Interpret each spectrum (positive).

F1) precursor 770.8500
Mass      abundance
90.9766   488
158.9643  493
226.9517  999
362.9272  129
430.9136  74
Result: Unassigned. tR 453 s.

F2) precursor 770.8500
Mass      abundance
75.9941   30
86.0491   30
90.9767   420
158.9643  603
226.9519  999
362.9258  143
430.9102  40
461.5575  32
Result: Unknown. tR 430 s.

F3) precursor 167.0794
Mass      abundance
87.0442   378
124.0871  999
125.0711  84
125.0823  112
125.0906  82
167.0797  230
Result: Unassigned. tR 423 s.

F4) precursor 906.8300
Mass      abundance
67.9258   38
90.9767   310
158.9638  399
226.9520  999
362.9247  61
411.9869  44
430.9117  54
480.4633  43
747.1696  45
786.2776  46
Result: No confident match or formula. tR 442 s.

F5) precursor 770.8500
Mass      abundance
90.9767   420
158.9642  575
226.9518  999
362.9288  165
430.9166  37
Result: Unknown. tR 443 s.

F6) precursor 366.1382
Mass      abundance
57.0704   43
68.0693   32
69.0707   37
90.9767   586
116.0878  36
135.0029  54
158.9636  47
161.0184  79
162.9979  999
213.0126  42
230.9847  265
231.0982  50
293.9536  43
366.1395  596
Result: Unknown. tR 451 s.

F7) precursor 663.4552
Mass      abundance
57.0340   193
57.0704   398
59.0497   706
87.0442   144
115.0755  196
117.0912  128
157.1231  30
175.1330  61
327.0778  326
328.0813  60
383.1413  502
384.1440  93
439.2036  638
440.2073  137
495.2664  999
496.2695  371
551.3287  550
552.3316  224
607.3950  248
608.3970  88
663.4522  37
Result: Formula C42H63O4P, ion [M+H]+. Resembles Tris(2,4-di-tert-butylphenyl)phosphate (CC(C)(C)c1ccc(OP(=O)(Oc2ccc(C(C)(C)C)cc2C(C)(C)C)Oc2ccc(C(C)(C)C)cc2C(C)(C)C)c(C(C)(C)C)c1) but not peak for peak; possibly an isomer. Compound class: Organic acids and derivatives > Organic phosphoric acids and derivatives. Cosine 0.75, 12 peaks. tR 413 s.
Annotated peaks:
  327.0778 = C18H16O4P+
  383.1413 = C22H24O4P+
  439.2036 = C26H32O4P+
  495.2664 = C30H40O4P+
  551.3287 = C34H48O4P+
  607.3950 = C38H56O4P+
  663.4522 = precursor

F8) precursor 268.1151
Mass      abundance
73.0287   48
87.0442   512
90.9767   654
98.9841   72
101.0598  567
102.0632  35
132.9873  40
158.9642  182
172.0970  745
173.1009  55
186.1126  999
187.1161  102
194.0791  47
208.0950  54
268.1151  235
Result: Not annotated. tR 431 s.

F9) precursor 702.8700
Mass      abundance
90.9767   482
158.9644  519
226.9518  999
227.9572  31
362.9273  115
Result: Unassigned. tR 421 s.

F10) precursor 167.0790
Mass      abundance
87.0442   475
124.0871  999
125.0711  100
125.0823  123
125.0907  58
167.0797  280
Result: Unknown. tR 411 s.

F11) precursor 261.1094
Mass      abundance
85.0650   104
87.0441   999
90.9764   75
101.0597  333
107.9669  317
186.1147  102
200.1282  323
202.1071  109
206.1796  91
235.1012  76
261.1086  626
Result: No confident match or formula. tR 436 s.

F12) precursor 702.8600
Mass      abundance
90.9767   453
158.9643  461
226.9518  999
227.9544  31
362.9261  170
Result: Not annotated. tR 434 s.

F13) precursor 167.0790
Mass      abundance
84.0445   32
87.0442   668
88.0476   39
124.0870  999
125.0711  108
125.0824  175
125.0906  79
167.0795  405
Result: No annotation. tR 456 s.

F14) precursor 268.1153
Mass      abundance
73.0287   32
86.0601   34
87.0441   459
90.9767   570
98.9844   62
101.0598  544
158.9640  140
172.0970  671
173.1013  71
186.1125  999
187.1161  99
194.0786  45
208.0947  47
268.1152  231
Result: No annotation. tR 452 s.

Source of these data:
Organism: Homo sapiens
Acquired on: Q Exactive
Sample: material: arm skin swab; extract: ethanol-water (9:1); time: day 4; method: C18 reverse phase, positive ESI, Q Exactive
Keywords: SEED, untargeted metabolomics, fecal
